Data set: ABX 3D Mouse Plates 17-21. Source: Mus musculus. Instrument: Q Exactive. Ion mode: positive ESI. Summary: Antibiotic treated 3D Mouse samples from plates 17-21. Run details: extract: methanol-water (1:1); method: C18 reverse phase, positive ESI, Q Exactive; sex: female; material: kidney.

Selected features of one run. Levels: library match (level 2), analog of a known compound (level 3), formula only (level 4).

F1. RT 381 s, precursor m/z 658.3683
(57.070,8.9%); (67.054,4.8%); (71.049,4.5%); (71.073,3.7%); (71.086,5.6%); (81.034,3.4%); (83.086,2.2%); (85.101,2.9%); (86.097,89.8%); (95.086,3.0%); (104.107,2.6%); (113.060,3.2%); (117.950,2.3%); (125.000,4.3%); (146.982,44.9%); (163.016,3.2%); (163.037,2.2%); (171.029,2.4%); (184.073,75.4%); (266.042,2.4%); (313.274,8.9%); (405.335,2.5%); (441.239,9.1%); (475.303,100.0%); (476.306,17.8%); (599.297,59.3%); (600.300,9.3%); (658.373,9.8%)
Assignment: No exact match. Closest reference: PC 21:1;O2 ([M+Na]+ 632.3534), shifted by +26.0157 (+C2H2). 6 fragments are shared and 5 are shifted. Ion C31H58NNaO10P+, neutral C31H58NO10P. Treat the relationship as a lead only.
Peak formulas, by exact mass: 658.373 = C31H58NNaO10P+ precursor; 599.297 = C28H49NaO10P+ loss of C3H9N; 146.982 = C2H5NaO4P+; 113.060 = C6H9O2+; 104.107 = C5H14NO+; 95.086 = C7H11+; 86.097 = C5H12N+; 83.086 = C6H11+

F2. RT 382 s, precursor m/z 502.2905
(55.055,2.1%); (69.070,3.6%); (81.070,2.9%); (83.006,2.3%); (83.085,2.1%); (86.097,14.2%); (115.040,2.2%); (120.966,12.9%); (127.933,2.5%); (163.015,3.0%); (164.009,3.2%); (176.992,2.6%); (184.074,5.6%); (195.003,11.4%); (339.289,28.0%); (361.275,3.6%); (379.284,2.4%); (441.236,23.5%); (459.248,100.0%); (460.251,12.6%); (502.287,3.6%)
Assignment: [M+Na]+ of C23H46NO7P. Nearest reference: LPE 18:1; the fit is partial. The chain is known only by its carbons and double bonds. (lysophosphatidylethanolamine).
Peak formulas, by exact mass: 502.287 = C23H46NNaO7P+ precursor; 459.248 = C21H41NaO7P+ loss of C2H5N; 441.236 = C21H39NaO6P+ loss of C2H7NO; 339.289 = C21H39O3+ loss of C2H7NNaO4P; 195.003 = C3H9NaO6P+; 176.992 = C3H7NaO5P+; 164.009 = C2H8NNaO4P+

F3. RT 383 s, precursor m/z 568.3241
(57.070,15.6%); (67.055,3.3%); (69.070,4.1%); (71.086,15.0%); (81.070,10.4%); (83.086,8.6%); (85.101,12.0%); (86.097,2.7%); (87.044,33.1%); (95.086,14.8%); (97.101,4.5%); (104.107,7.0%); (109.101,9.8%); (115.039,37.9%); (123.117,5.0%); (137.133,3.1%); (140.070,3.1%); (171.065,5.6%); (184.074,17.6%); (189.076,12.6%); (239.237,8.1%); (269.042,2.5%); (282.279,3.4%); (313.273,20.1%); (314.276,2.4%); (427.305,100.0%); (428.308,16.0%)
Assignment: Composition C26H51NO10P+; not identified further. Class: Glycerophospholipids. Estimated probability 1.00.
Peak formulas, by exact mass: 427.305 = C24H43O6+ loss of C2H8NO4P; 313.273 = C19H37O3+; 239.237 = C16H31O+; 189.076 = C8H13O5+; 184.074 = C5H15NO4P+; 171.065 = C8H11O4+; 123.117 = C9H15+; 115.039 = C5H7O3+; 109.101 = C8H13+; 104.107 = C5H14NO+; 97.101 = C7H13+; 95.086 = C7H11+; 87.044 = C4H7O2+; 85.101 = C6H13+; 83.086 = C6H11+; 81.070 = C6H9+; 71.086 = C5H11+; 69.070 = C5H9+; 57.070 = C4H9+

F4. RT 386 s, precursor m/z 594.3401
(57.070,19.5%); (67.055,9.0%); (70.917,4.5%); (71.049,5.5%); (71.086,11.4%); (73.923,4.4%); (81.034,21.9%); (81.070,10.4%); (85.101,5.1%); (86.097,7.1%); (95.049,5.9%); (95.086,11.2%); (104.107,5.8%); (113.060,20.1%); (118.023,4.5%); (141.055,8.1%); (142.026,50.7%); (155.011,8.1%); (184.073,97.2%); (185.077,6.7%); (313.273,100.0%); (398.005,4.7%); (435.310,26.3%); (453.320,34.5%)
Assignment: Composition C28H53NO10P+; not identified further. Class: Glycerophospholipids. Estimated probability 0.97.
Peak formulas, by exact mass: 453.320 = C26H45O6+ loss of C2H8NO4P; 435.310 = C26H43O5+ loss of C2H10NO5P; 313.273 = C19H37O3+; 184.073 = C5H15NO4P+; 155.011 = C3H8O5P+; 142.026 = C2H9NO4P+; 141.055 = C7H9O3+; 113.060 = C6H9O2+; 104.107 = C5H14NO+; 95.086 = C7H11+; 95.049 = C6H7O+; 86.097 = C5H12N+; 85.101 = C6H13+; 81.070 = C6H9+; 81.034 = C5H5O+; 71.086 = C5H11+; 71.049 = C4H7O+; 67.055 = C5H7+; 57.070 = C4H9+

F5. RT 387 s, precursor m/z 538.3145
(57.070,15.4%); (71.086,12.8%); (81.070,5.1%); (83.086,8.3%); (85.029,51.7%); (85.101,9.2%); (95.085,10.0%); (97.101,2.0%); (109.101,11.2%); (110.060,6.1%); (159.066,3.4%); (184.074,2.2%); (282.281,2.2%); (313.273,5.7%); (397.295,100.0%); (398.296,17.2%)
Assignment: Composition C25H49NO9P+; not identified further. Class: Glycerophospholipids. Estimated probability 0.95.
Peak formulas, by exact mass: 397.295 = C23H41O5+ loss of C2H8NO4P; 313.273 = C19H37O3+; 110.060 = C6H8NO+; 109.101 = C8H13+; 95.085 = C7H11+; 85.101 = C6H13+; 85.029 = C4H5O2+; 83.086 = C6H11+; 81.070 = C6H9+; 71.086 = C5H11+; 57.070 = C4H9+

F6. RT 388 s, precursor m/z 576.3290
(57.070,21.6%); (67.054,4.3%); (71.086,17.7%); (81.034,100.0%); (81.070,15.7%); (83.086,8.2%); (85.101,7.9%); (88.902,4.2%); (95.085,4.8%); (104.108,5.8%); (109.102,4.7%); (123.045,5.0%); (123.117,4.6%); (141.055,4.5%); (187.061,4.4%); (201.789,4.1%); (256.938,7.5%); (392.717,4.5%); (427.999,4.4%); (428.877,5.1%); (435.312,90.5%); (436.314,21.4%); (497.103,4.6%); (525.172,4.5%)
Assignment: Composition C28H51NO9P+; not identified further. Class: Glycerophospholipids. Estimated probability 0.90.
Peak formulas, by exact mass: 435.312 = C26H43O5+ loss of C2H8NO4P; 141.055 = C7H9O3+; 123.117 = C9H15+; 123.045 = C7H7O2+; 109.102 = C8H13+; 104.108 = C5H14NO+; 95.085 = C7H11+; 85.101 = C6H13+; 83.086 = C6H11+; 81.070 = C6H9+; 81.034 = C5H5O+; 71.086 = C5H11+; 67.054 = C5H7+; 57.070 = C4H9+

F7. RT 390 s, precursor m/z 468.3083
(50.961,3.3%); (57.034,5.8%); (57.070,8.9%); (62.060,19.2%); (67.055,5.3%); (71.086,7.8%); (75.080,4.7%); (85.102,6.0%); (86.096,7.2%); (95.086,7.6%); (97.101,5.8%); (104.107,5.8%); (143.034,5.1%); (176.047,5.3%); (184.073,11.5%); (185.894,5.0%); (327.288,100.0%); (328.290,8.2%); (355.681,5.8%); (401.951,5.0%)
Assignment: Composition C22H47NO7P+; not identified further. Class: Glycerophospholipids. Estimated probability 1.00.
Peak formulas, by exact mass: 327.288 = C20H39O3+ loss of C2H8NO4P; 184.073 = C5H15NO4P+; 176.047 = C6H11NO3P+; 143.034 = C6H7O4+; 104.107 = C5H14NO+; 97.101 = C7H13+; 95.086 = C7H11+; 86.096 = C5H12N+; 85.102 = C6H13+; 75.080 = C4H11O+; 71.086 = C5H11+; 67.055 = C5H7+; 62.060 = C2H8NO+; 57.070 = C4H9+; 57.034 = C3H5O+

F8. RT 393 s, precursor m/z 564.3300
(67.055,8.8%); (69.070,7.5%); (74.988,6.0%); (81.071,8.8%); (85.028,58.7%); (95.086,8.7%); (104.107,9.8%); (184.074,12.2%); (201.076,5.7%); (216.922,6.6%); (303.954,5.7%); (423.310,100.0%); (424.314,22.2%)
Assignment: Composition C27H51NO9P+; not identified further. Class: Glycerophospholipids. Estimated probability 0.98.
Peak formulas, by exact mass: 423.310 = C25H43O5+ loss of C2H8NO4P; 201.076 = C9H13O5+; 184.074 = C5H15NO4P+; 104.107 = C5H14NO+; 95.086 = C7H11+; 85.028 = C4H5O2+; 81.071 = C6H9+; 69.070 = C5H9+; 67.055 = C5H7+

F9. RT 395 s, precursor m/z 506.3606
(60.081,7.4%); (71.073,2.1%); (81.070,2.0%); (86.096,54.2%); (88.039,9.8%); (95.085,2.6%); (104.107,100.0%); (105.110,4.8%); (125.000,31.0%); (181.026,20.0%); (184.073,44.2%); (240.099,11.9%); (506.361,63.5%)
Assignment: [M+H]+ of LPC O-18:2, C26H52NO6P. Estimated probability 0.93.
Peak formulas, by exact mass: 506.361 = C26H53NO6P+ precursor; 240.099 = C8H19NO5P+; 184.073 = C5H15NO4P+; 181.026 = C5H10O5P+; 125.000 = C2H6O4P+; 104.107 = C5H14NO+; 88.039 = C3H6NO2+; 86.096 = C5H12N+; 60.081 = C3H10N+

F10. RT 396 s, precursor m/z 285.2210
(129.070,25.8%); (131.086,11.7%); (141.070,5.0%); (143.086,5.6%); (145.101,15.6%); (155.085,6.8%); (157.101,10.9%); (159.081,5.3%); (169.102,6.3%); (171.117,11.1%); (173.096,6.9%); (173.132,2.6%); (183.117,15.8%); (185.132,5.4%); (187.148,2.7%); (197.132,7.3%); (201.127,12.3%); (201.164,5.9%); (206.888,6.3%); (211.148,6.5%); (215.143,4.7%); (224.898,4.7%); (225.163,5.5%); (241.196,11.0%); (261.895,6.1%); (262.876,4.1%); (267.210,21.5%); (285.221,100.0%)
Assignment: Composition C20H29O+; not identified further. Estimated probability 1.00.
Peak formulas, by exact mass: 285.221 = C20H29O+ precursor; 267.210 = C20H27+ loss of H2O; 241.196 = C18H25+ loss of C2H4O; 225.163 = C17H21+ loss of C3H8O; 215.143 = C15H19O+ loss of C5H10; 211.148 = C16H19+ loss of C4H10O; 201.164 = C15H21+ loss of C5H8O; 201.127 = C14H17O+ loss of C6H12; 197.132 = C15H17+ loss of C5H12O; 187.148 = C14H19+ loss of C6H10O; 185.132 = C14H17+ loss of C6H12O; 183.117 = C14H15+ loss of C6H14O; 173.132 = C13H17+ loss of C7H12O; 173.096 = C12H13O+ loss of C8H16; 171.117 = C13H15+ loss of C7H14O; 169.102 = C13H13+ loss of C7H16O; 159.081 = C11H11O+ loss of C9H18; 157.101 = C12H13+ loss of C8H16O; 155.085 = C12H11+ loss of C8H18O; 145.101 = C11H13+ loss of C9H16O; 143.086 = C11H11+ loss of C9H18O; 141.070 = C11H9+ loss of C9H20O; 131.086 = C10H11+ loss of C10H18O; 129.070 = C10H9+ loss of C10H20O

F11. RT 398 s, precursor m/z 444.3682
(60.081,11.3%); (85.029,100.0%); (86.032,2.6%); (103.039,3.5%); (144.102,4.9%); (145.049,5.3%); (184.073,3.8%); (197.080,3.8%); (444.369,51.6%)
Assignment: Level 3: CAR 18:0;O | C25H49NO5 | [M+H]+.
Peak formulas, by exact mass: 444.369 = C25H50NO5+ precursor; 145.049 = C6H9O4+; 144.102 = C7H14NO2+; 85.029 = C4H5O2+; 60.081 = C3H10N+

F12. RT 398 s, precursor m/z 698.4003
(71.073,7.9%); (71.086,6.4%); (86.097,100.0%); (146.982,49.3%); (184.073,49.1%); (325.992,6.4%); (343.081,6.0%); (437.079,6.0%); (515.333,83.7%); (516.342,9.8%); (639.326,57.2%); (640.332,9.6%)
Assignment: C34H62NNaO10P+; most likely C34H62NO10P as [M+Na]+. No structure assigned. Class: Glycerophospholipids. Estimated probability 0.93.
Peak formulas, by exact mass: 639.326 = C31H53NaO10P+ loss of C3H9N; 516.342 = C25H52NNaO6P+ loss of C9H10O4; 146.982 = C2H5NaO4P+; 86.097 = C5H12N+; 71.086 = C5H11+

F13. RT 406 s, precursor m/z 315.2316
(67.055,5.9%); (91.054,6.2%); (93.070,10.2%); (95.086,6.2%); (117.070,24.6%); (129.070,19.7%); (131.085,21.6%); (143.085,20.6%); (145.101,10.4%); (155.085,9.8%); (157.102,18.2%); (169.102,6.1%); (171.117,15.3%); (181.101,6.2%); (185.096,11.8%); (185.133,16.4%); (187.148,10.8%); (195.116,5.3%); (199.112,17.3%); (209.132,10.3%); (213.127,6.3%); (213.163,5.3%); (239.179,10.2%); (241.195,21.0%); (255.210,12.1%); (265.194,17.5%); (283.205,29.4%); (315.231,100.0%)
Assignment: Composition C21H31O2+; not identified further. Estimated probability 1.00.
Peak formulas, by exact mass: 315.231 = C21H31O2+ precursor; 283.205 = C20H27O+ loss of CH4O; 265.194 = C20H25+ loss of CH6O2; 255.210 = C19H27+ loss of C2H4O2; 241.195 = C18H25+ loss of C3H6O2; 239.179 = C18H23+ loss of C3H8O2; 213.163 = C16H21+ loss of C5H10O2; 213.127 = C15H17O+ loss of C6H14O; 199.112 = C14H15O+ loss of C7H16O; 187.148 = C14H19+ loss of C7H12O2; 185.133 = C14H17+ loss of C7H14O2; 185.096 = C13H13O+ loss of C8H18O; 171.117 = C13H15+ loss of C8H16O2; 169.102 = C13H13+ loss of C8H18O2; 157.102 = C12H13+ loss of C9H18O2; 155.085 = C12H11+ loss of C9H20O2; 145.101 = C11H13+ loss of C10H18O2; 143.085 = C11H11+ loss of C10H20O2; 131.085 = C10H11+ loss of C11H20O2; 129.070 = C10H9+ loss of C11H22O2; 117.070 = C9H9+ loss of C12H22O2; 95.086 = C7H11+; 93.070 = C7H9+; 91.054 = C7H7+; 67.055 = C5H7+

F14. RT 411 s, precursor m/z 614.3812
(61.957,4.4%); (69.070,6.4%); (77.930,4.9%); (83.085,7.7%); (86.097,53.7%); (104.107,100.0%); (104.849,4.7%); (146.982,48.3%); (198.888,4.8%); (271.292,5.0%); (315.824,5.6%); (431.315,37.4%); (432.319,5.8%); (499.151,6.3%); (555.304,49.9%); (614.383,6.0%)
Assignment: [M+Na]+ of PC 22:1, C30H58NO8P. Estimated probability 0.91.
Peak formulas, by exact mass: 614.383 = C30H58NNaO8P+ precursor; 555.304 = C27H49NaO8P+ loss of C3H9N; 146.982 = C2H5NaO4P+; 104.107 = C5H14NO+; 86.097 = C5H12N+; 83.085 = C6H11+; 69.070 = C5H9+

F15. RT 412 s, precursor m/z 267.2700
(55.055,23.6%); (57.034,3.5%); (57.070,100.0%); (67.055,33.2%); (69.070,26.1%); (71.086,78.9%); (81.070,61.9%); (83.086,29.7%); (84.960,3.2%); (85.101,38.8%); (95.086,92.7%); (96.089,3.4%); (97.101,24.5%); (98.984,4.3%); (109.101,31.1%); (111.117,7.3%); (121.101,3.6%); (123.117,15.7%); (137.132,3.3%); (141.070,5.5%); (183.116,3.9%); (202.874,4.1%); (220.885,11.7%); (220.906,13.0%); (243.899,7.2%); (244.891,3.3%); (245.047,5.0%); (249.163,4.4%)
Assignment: Composition C18H35O+; not identified further. Class: Fatty Acyls. Estimated probability 1.00.
Peak formulas, by exact mass: 123.117 = C9H15+ loss of C9H20O; 111.117 = C8H15+ loss of C10H20O; 109.101 = C8H13+ loss of C10H22O; 97.101 = C7H13+ loss of C11H22O; 95.086 = C7H11+ loss of C11H24O; 85.101 = C6H13+ loss of C12H22O; 83.086 = C6H11+ loss of C12H24O; 81.070 = C6H9+ loss of C12H26O; 71.086 = C5H11+ loss of C13H24O; 69.070 = C5H9+ loss of C13H26O; 67.055 = C5H7+; 57.070 = C4H9+; 55.055 = C4H7+

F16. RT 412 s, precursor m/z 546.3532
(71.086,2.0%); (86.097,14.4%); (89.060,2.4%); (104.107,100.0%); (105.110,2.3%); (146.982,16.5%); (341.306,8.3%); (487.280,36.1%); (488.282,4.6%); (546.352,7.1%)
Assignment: C26H54NO7P, seen as [M+Na]+: LPC 18:0. Belongs to lysophosphatidylcholine.
Peak formulas, by exact mass: 546.352 = C26H54NNaO7P+ precursor; 487.280 = C23H45NaO7P+ loss of C3H9N; 341.306 = C21H41O3+; 146.982 = C2H5NaO4P+; 104.107 = C5H14NO+; 86.097 = C5H12N+; 71.086 = C5H11+

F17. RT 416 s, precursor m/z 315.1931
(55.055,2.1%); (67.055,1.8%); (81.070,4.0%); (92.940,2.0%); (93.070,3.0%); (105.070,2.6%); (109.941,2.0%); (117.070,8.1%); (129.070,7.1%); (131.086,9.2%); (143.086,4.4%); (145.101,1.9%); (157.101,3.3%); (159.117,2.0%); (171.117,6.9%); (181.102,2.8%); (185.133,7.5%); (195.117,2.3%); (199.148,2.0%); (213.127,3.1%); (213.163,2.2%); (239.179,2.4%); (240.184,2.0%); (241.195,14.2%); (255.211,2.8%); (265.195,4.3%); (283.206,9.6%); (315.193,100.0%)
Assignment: Composition C18H28NaO3+; not identified further. Another ion of the same compound would help confirm this. Estimated probability 0.97.
Peak formulas, by exact mass: 315.193 = C18H28NaO3+ precursor; 241.195 = C18H25+ loss of H3NaO3; 239.179 = C18H23+ loss of H5NaO3; 213.163 = C16H21+ loss of C2H7NaO3; 213.127 = C15H17O+ loss of C3H11NaO2; 199.148 = C15H19+ loss of C3H9NaO3; 195.117 = C15H15+ loss of C3H13NaO3; 185.133 = C14H17+ loss of C4H11NaO3; 171.117 = C13H15+ loss of C5H13NaO3; 159.117 = C12H15+ loss of C6H13NaO3; 157.101 = C12H13+ loss of C6H15NaO3; 145.101 = C11H13+ loss of C7H15NaO3; 143.086 = C11H11+ loss of C7H17NaO3; 131.086 = C10H11+ loss of C8H17NaO3; 129.070 = C10H9+ loss of C8H19NaO3; 117.070 = C9H9+ loss of C9H19NaO3; 105.070 = C8H9+; 93.070 = C7H9+; 81.070 = C6H9+; 67.055 = C5H7+; 55.055 = C4H7+

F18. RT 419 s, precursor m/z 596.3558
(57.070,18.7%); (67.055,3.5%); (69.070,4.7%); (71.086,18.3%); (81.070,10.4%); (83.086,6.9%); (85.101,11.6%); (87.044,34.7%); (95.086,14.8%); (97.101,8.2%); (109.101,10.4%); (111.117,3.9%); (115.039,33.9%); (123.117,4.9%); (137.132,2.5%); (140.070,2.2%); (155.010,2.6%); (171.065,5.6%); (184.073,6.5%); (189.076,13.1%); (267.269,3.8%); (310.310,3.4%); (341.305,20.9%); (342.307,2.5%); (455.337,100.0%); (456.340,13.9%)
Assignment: Composition C28H55NO10P+; not identified further. Class: Glycerophospholipids. Estimated probability 1.00.
Peak formulas, by exact mass: 455.337 = C26H47O6+ loss of C2H8NO4P; 341.305 = C21H41O3+; 189.076 = C8H13O5+; 184.073 = C5H15NO4P+; 171.065 = C8H11O4+; 123.117 = C9H15+; 115.039 = C5H7O3+; 109.101 = C8H13+; 97.101 = C7H13+; 95.086 = C7H11+; 87.044 = C4H7O2+; 85.101 = C6H13+; 83.086 = C6H11+; 81.070 = C6H9+; 71.086 = C5H11+; 69.070 = C5H9+; 57.070 = C4H9+

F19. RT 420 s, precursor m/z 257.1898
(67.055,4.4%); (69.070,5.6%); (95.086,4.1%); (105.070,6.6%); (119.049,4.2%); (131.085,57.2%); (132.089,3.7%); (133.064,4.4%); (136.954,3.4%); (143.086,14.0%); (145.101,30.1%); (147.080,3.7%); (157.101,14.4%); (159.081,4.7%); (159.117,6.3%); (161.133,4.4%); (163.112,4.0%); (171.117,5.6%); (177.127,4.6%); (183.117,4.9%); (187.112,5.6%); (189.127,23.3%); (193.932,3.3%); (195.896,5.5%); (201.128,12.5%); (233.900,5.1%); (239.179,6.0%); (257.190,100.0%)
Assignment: Composition C18H25O+; not identified further. Estimated probability 0.99.
Peak formulas, by exact mass: 257.190 = C18H25O+ precursor; 239.179 = C18H23+ loss of H2O; 201.128 = C14H17O+ loss of C4H8; 189.127 = C13H17O+ loss of C5H8; 187.112 = C13H15O+ loss of C5H10; 183.117 = C14H15+ loss of C4H10O; 177.127 = C12H17O+ loss of C6H8; 171.117 = C13H15+ loss of C5H10O; 163.112 = C11H15O+ loss of C7H10; 161.133 = C12H17+ loss of C6H8O; 159.117 = C12H15+ loss of C6H10O; 159.081 = C11H11O+ loss of C7H14; 157.101 = C12H13+ loss of C6H12O; 147.080 = C10H11O+ loss of C8H14; 145.101 = C11H13+ loss of C7H12O; 143.086 = C11H11+ loss of C7H14O; 133.064 = C9H9O+ loss of C9H16; 131.085 = C10H11+ loss of C8H14O; 119.049 = C8H7O+ loss of C10H18; 105.070 = C8H9+ loss of C10H16O; 95.086 = C7H11+ loss of C11H14O; 69.070 = C5H9+ loss of C13H16O; 67.055 = C5H7+ loss of C13H18O

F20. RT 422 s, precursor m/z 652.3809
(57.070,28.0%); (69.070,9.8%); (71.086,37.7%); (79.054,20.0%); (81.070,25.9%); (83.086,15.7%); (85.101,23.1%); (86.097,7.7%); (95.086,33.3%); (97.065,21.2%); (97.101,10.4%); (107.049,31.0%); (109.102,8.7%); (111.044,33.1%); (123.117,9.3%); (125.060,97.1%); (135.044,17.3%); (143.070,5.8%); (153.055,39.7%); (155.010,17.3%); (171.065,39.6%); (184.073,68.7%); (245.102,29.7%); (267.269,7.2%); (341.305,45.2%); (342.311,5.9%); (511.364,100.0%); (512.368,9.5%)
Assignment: Composition C31H59NO11P+; not identified further. Class: Glycerophospholipids. Estimated probability 0.97.
Peak formulas, by exact mass: 511.364 = C29H51O7+ loss of C2H8NO4P; 341.305 = C21H41O3+; 267.269 = C18H35O+; 245.102 = C11H17O6+; 184.073 = C5H15NO4P+; 171.065 = C8H11O4+; 155.010 = C3H8O5P+; 153.055 = C8H9O3+; 143.070 = C7H11O3+; 135.044 = C8H7O2+; 125.060 = C7H9O2+; 123.117 = C9H15+; 111.044 = C6H7O2+; 109.102 = C8H13+; 107.049 = C7H7O+; 97.101 = C7H13+; 97.065 = C6H9O+; 95.086 = C7H11+; 86.097 = C5H12N+; 85.101 = C6H13+; 83.086 = C6H11+; 81.070 = C6H9+; 79.054 = C6H7+; 71.086 = C5H11+; 69.070 = C5H9+; 57.070 = C4H9+
